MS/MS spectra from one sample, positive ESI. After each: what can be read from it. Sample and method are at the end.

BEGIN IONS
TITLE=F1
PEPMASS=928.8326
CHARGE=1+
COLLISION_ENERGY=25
81.0706 264 C6H9+
83.0862 159 C6H11+
95.0861 322 C7H11+
97.1018 150 C7H13+
109.1016 204 C8H13+
121.1014 152 C9H13+
601.5193 370
603.5350 447
629.5506 999
631.5660 329
END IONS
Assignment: [M+NH4]+ of TG 56:4, C59H106O6 (rule-based lipid annotation). It comes off at 997 s.

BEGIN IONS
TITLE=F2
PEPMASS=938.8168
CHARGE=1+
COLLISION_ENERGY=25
80.9487 326
81.0706 658 C6H9+
83.0863 453 C6H11+
95.0860 593 C7H11+
97.1019 447 C7H13+
109.1017 413 C8H13+
591.5357 999 C38H71O4+
625.5262 323
639.5345 433
880.7455 334 C56H98NO6+
END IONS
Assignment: The ion is C60H108NO6+. Class: Glycerolipids. Estimated probability 1.00. It comes off at 983 s.

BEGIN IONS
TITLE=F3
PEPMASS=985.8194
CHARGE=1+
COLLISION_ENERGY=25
95.0862 27 C7H11+
577.5229 17 C37H69O4+
599.5045 21
605.5532 20 C39H73O4+
627.5358 19
681.5840 18
701.5461 23
703.5648 50 C45H76NaO4+
729.5804 31 C47H78NaO4+
985.8196 999 C63H110NaO6+ precursor
END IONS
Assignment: C63H110NaO6+; most likely C63H110O6 as [M+Na]+. No structure assigned. Class: Glycerolipids. Estimated probability 0.93. It comes off at 1003 s.

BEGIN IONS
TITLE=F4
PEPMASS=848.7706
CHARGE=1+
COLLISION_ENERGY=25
81.0706 117 C6H9+
83.0863 89 C6H11+
95.0861 161 C7H11+
97.1017 89 C7H13+
109.1016 104 C8H13+
265.2527 100
549.4882 999
575.5039 227
577.5197 272 C37H69O4+
603.5352 306
END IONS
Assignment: Lipid: TG 50:2 (C53H98O6, [M+NH4]+). It comes off at 976 s.

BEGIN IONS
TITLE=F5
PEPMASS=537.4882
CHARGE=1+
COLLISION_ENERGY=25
81.0705 291 C6H9+
83.0863 190 C6H11+
85.1018 390 C6H13+
95.0861 419 C7H11+
97.1017 146 C7H13+
109.1015 264 C8H13+
123.1174 139 C9H15+
225.2217 140 C15H29O+
239.2377 71 C16H31O+
537.4870 999 C34H65O4+ precursor
END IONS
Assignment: Precursor ion composition C34H65O4+; no structure assigned. It comes off at 988 s.

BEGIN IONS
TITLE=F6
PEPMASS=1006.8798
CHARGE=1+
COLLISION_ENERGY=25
81.0706 486 C6H9+
83.0862 277 C6H11+
95.0861 564 C7H11+
109.1016 287 C8H13+
121.1014 298 C9H13+
135.1169 279 C10H15+
603.5351 756
631.5668 442 C41H75O4+
679.5650 308
707.5967 999
END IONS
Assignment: triacylglycerol; TG 62:7; C65H112O6; [M+NH4]+. Only the total of carbons and double bonds is known. It comes off at 1003 s.

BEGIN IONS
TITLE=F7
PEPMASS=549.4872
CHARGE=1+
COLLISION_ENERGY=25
81.0706 263 C6H9+
83.0863 221 C6H11+
85.1019 137 C6H13+
95.0861 363 C7H11+
97.1018 166 C7H13+
109.1016 211 C8H13+
121.1016 117 C9H13+
123.1171 127 C9H15+
135.1169 118 C10H15+
549.4879 999 C35H65O4+ precursor
END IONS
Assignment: C35H65O4+; most likely C35H66O5 as [M+H-H2O]+. No structure assigned. Class: Glycerolipids. Estimated probability 0.92. It comes off at 976 s.

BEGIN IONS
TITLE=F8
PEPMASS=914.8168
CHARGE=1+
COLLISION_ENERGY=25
81.0706 349 C6H9+
83.0862 233 C6H11+
95.0860 391 C7H11+
97.1018 197 C7H13+
109.1016 263 C8H13+
121.1014 210 C9H13+
601.5202 562 C39H69O4+
603.5356 247 C39H71O4+
615.5347 999
617.5507 482
END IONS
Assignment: Level 3: TG 55:4 | C58H104O6 | [M+NH4]+. It comes off at 989 s.

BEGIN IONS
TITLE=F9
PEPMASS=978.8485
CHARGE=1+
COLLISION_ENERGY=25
81.0706 950 C6H9+
83.0862 565 C6H11+
95.0860 999 C7H11+
109.1016 625 C8H13+
121.1015 550 C9H13+
135.1169 439 C10H15+
577.5201 541 C37H69O4+
603.5352 586
631.5659 562
679.5646 874
END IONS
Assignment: The ion is C63H112NO6+. Class: Glycerolipids. Estimated probability 1.00. It comes off at 993 s.

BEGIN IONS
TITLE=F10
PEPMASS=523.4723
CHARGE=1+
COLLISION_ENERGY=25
81.0706 215 C6H9+
83.0863 139 C6H11+
85.1018 246 C6H13+
95.0861 375 C7H11+
97.1019 94 C7H13+
109.1016 241 C8H13+
123.1172 167 C9H15+
211.2051 136
239.2366 125
523.4728 999 C33H63O4+ precursor
END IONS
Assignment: Tentative composition C33H63O4+. Estimated probability 0.66. It comes off at 997 s.

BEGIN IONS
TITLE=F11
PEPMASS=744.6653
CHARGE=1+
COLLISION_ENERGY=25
95.0863 92 C7H11+
109.1015 93 C8H13+
135.1168 124 C10H15+
147.1170 167 C11H15+
149.1325 85 C11H17+
161.1324 157 C12H17+
175.1483 85 C13H19+
189.1638 64 C14H21+
243.2103 67
369.3517 999
END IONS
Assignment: Lipid: CE 24:5 (C51H82O2, [M+NH4]+). The chain is known only by its carbons and double bonds. It comes off at 1000 s.

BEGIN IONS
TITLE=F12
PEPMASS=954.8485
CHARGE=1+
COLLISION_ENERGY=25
81.0706 491 C6H9+
83.0862 330 C6H11+
95.0861 662 C7H11+
109.1016 409 C8H13+
121.1014 327 C9H13+
577.5195 719
603.5347 280
605.5508 319
655.5661 999
681.5820 624
END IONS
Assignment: Level 3: TG 58:5 | C61H108O6 | [M+NH4]+. It comes off at 1002 s.

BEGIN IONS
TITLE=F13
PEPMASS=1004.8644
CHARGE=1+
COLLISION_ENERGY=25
81.0705 813 C6H9+
83.0864 456 C6H11+
93.0705 429 C7H9+
95.0860 999 C7H11+
107.0857 446 C8H11+
109.1015 513 C8H13+
121.1015 515 C9H13+
135.1172 407 C10H15+
603.5369 524 C39H71O4+
705.5840 923 C47H77O4+
END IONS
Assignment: The ion is C65H114NO6+. Class: Glycerolipids. Estimated probability 0.97. It comes off at 992 s.

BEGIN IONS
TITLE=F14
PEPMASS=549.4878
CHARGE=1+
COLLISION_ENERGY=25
81.0706 277 C6H9+
83.0862 230 C6H11+
85.1020 193 C6H13+
95.0861 380 C7H11+
97.1019 145 C7H13+
109.1014 252 C8H13+
121.1016 120 C9H13+
123.1171 145 C9H15+
135.1171 109 C10H15+
549.4881 999 C35H65O4+ precursor
END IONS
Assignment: The ion is C35H65O4+. Class: Glycerolipids. Estimated probability 1.00. It comes off at 999 s.

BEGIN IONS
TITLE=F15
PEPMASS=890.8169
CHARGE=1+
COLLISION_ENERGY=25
81.0706 151 C6H9+
83.0862 161 C6H11+
95.0861 214 C7H11+
97.1017 156 C7H13+
109.1016 168 C8H13+
265.2526 114
577.5195 465
591.5351 999
603.5350 271
617.5507 356
END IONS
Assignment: Level 3: TG 53:2 | C56H104O6 | [M+NH4]+. Sum composition; the individual chains are not resolved. It comes off at 1001 s.

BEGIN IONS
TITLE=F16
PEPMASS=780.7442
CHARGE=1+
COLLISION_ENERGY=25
85.1020 999 C6H13+
95.0861 237 C7H11+
97.1016 288 C7H13+
311.9529 261
481.4631 503 C31H61O3+
501.9057 226
507.4778 910 C33H63O3+
509.4931 375
521.4525 254
535.5093 711 C35H67O3+
END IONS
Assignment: Tentative composition C49H98NO5+. It comes off at 987 s.

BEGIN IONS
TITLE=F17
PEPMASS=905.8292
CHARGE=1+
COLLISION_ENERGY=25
81.0706 166 C6H9+
83.0863 131 C6H11+
95.0861 175 C7H11+
97.1017 131 C7H13+
109.1016 119 C8H13+
266.2560 127
603.5344 110 C34H71N2O6+
604.5384 511
605.5416 999 C38H71NO4+•
606.5448 780
END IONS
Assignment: The ion is C56H109N2O6+. This ion alone may not settle the call. Estimated probability 0.97. It comes off at 994 s.

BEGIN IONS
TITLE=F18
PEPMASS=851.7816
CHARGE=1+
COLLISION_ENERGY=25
81.0706 359 C6H9+
95.0863 351 C7H11+
550.4899 390
551.4958 689
552.5017 480 C34H66NO4+
576.5085 434
577.5117 928
578.5151 999 C36H68NO4+
579.5265 552
580.5296 500
END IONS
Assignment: The ion is C52H103N2O6+. This ion alone may not settle the call. Estimated probability 0.97. It comes off at 981 s.

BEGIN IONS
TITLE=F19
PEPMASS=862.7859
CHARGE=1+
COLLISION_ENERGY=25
81.0706 355 C6H9+
83.0863 309 C6H11+
95.0860 467 C7H11+
109.1017 292 C8H13+
561.4878 300
563.5038 999
565.5192 297
577.5198 815 C37H69O4+
589.5194 904
591.5347 359
END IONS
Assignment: Lipid: TG 51:2 (C54H100O6, [M+NH4]+). Sum composition; the individual chains are not resolved. It comes off at 992 s.

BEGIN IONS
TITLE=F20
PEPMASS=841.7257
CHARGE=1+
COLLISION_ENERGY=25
81.0705 20 C6H9+
95.0861 26 C7H11+
109.1017 19 C8H13+
537.4872 26 C32H66NaO4+
559.4682 31
563.5042 49
573.4853 26
585.4863 66 C36H66NaO4+
599.5012 20
841.7258 999 C52H98NaO6+ precursor
END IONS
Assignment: C52H98NaO6+; most likely C52H98O6 as [M+Na]+. No structure assigned. Class: Glycerolipids. Estimated probability 0.92. It comes off at 987 s.

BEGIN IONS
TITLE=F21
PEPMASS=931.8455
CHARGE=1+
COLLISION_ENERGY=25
81.0705 518 C6H9+
83.0863 497 C6H11+
95.0862 999 C7H11+
109.1014 513 C8H13+
606.5486 652 C38H72NO4+
607.5559 510
629.5407 500 C40H71NO4+•
630.5428 692
631.5565 657 C40H73NO4+•
632.5635 896 C40H74NO4+
END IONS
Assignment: The ion is C58H111N2O6+. This ion alone may not settle the call. Estimated probability 0.90. It comes off at 1001 s.

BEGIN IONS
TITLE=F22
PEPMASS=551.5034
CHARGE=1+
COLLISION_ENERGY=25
81.0706 253 C6H9+
83.0862 227 C6H11+
85.1019 289 C6H13+
95.0861 382 C7H11+
97.1017 148 C7H13+
109.1016 242 C8H13+
123.1171 127 C9H15+
137.1326 60 C10H17+
239.2371 194 C16H31O+
551.5038 999 C35H67O4+ precursor
END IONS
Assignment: The ion is C35H67O4+. Class: Glycerolipids. Estimated probability 1.00. It comes off at 995 s.

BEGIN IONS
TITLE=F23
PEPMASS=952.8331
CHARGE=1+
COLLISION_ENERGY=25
81.0706 474 C6H9+
83.0862 331 C6H11+
95.0861 562 C7H11+
97.1017 276 C7H13+
109.1016 399 C8H13+
121.1015 288 C9H13+
135.1169 254 C10H15+
605.5503 999
651.5348 507
653.5506 611
END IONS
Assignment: Lipid: TG 58:6 (C61H106O6, [M+NH4]+). It comes off at 993 s.

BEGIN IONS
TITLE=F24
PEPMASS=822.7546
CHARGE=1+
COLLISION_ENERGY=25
81.0705 155 C6H9+
83.0862 139 C6H11+
85.1018 104 C6H13+
95.0861 226 C7H11+
109.1016 127 C8H13+
239.2368 112
523.4725 368
549.4880 999
551.5038 517
577.5195 370
END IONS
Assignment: [M+NH4]+ of TG 48:1, C51H96O6 (rule-based lipid annotation). It comes off at 980 s.

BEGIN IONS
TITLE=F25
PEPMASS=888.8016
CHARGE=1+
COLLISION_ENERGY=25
81.0706 146 C6H9+
83.0863 114 C6H11+
95.0861 193 C7H11+
97.1017 103 C7H13+
109.1017 100 C8H13+
121.1015 103 C9H13+
135.1171 103 C10H15+
265.2527 121
589.5196 999
603.5353 450
END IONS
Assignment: Lipid: TG 53:3 (C56H102O6, [M+NH4]+). It comes off at 985 s.

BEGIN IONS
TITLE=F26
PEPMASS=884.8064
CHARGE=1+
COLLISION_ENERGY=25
81.0706 174 C6H9+
83.0863 164 C6H11+
85.1019 999 C6H13+
95.0862 181 C7H11+
97.1017 160 C7H13+
99.1177 132 C7H15+
537.5246 897
563.5404 581 C37H71O3+
611.5397 391
625.5217 237
END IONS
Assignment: Tentative composition C57H106NO5+. It comes off at 1000 s.

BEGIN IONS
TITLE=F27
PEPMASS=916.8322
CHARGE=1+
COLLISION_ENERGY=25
81.0706 136 C6H9+
83.0862 124 C6H11+
95.0861 170 C7H11+
97.1017 114 C7H13+
109.1016 114 C8H13+
265.2526 124
589.5198 129 C38H69O4+
603.5350 500
617.5508 999
631.5661 91
END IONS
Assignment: triacylglycerol; TG 55:3; C58H106O6; [M+NH4]+. It comes off at 1002 s.

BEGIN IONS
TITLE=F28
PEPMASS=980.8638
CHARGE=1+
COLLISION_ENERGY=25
81.0706 605 C6H9+
83.0862 403 C6H11+
95.0861 604 C7H11+
109.1016 404 C8H13+
121.1014 337 C9H13+
135.1171 270 C10H15+
577.5196 934
603.5349 299
681.5820 999
707.5978 485
END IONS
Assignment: Lipid: TG 60:6 (C63H110O6, [M+NH4]+). It comes off at 1002 s.

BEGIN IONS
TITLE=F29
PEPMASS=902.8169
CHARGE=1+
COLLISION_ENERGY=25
81.0706 86 C6H9+
83.0862 73 C6H11+
95.0861 114 C7H11+
97.1017 64 C7H13+
109.1016 68 C8H13+
121.1015 61 C9H13+
135.1170 62 C10H15+
247.2421 36
265.2526 120
603.5350 999
END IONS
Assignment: triacylglycerol; TG 54:3; C57H104O6; [M+NH4]+. It comes off at 996 s.

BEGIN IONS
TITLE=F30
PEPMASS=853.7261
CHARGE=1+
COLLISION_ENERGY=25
94.8590 49
95.0861 23 C7H11+
549.4879 64 C33H66NaO4+
571.4703 93 C35H64NaO4+
575.5048 27
577.5192 31 C35H70NaO4+
597.4852 45
599.5015 40
625.5159 24
853.7258 999 C53H98NaO6+ precursor
END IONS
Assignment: C53H98NaO6+; most likely C53H98O6 as [M+Na]+. No structure assigned. Class: Glycerolipids. Estimated probability 0.93. It comes off at 978 s.

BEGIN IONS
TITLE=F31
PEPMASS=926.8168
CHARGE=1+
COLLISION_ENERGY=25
81.0706 518 C6H9+
83.0862 336 C6H11+
85.1018 263 C6H13+
95.0861 613 C7H11+
97.1017 243 C7H13+
109.1016 408 C8H13+
551.5036 847
577.5192 349
627.5350 345
653.5504 999
END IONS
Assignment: triacylglycerol; TG 56:5; C59H104O6; [M+NH4]+. Only the total of carbons and double bonds is known. It comes off at 988 s.

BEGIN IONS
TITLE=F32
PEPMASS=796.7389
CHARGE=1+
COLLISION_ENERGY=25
81.0706 93 C6H9+
83.0862 86 C6H11+
85.1019 90 C6H13+
95.0861 156 C7H11+
109.1016 112 C8H13+
211.2058 85 C14H27O+
239.2370 96
495.4406 132
523.4725 999
551.5037 552
END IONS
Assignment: Lipid: TG 46:0 (C49H94O6, [M+NH4]+). It comes off at 979 s.

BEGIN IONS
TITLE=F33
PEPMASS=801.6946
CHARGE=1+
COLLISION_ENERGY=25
89.0775 57
95.0861 30 C7H11+
386.8904 26
395.4056 62
395.9056 38
523.4725 108 C31H64NaO4+
545.4548 129 C33H62NaO4+
551.5036 61 C33H68NaO4+
573.4849 60
801.6942 999 C49H94NaO6+ precursor
END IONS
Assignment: C49H94NaO6+; most likely C49H94O6 as [M+Na]+. No structure assigned. Class: Glycerolipids. Estimated probability 0.92. It comes off at 977 s.

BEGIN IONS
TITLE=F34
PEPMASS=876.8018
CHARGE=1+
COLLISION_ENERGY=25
81.0706 102 C6H9+
83.0862 97 C6H11+
95.0861 157 C7H11+
97.1017 83 C7H13+
109.1016 98 C8H13+
121.1014 50 C9H13+
239.2370 54
265.2526 110
577.5195 999
603.5349 394
END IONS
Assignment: Level 3: TG 52:2 | C55H102O6 | [M+NH4]+. It comes off at 993 s.

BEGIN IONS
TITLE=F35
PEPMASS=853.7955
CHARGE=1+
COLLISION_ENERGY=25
81.0706 194 C6H9+
83.0862 187 C6H11+
95.0861 273 C7H11+
109.1016 169 C8H13+
552.5057 387
553.5105 609
554.5133 481
578.5228 465
579.5261 999
580.5292 806
END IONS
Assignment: The ion is C52H105N2O6+. This ion alone may not settle the call. Estimated probability 0.93. It comes off at 995 s.

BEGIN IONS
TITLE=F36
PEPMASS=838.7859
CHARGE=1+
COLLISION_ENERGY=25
81.0706 140 C6H9+
83.0862 119 C6H11+
95.0861 182 C7H11+
97.1017 114 C7H13+
109.1016 148 C8H13+
239.2371 102 C16H31O+
537.4881 192
551.5036 602
565.5194 999
579.5358 133 C37H71O4+
END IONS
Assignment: triacylglycerol; TG 49:0; C52H100O6; [M+NH4]+. It comes off at 1000 s.

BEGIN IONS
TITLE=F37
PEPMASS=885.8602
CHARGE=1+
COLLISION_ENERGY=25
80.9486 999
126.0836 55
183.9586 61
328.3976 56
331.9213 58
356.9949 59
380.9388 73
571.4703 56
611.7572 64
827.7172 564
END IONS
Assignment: No confident match or formula. It comes off at 979 s.

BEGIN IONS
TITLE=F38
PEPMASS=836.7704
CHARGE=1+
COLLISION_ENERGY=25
81.0706 150 C6H9+
95.0861 233 C7H11+
109.1016 146 C8H13+
537.4882 384
549.4879 198
551.5037 420
563.5036 999
565.5197 143 C36H69O4+
577.5193 290
591.5350 163
END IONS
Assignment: Lipid: TG 49:1 (C52H98O6, [M+NH4]+). It comes off at 988 s.

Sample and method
Instrument: Thermo Q Exactive Orbitrap
Run type: pooled QC
Method: positive ion mode
Sample metadata: sample source: Renal cancer cells (RCC4) Factor Value[Ion; chromatography: Reversed phase; ACQUITY UPLC CSH C18 (150 x 2.1mm,1.7um); material: Renal cancer cells (RCC4)
Dataset: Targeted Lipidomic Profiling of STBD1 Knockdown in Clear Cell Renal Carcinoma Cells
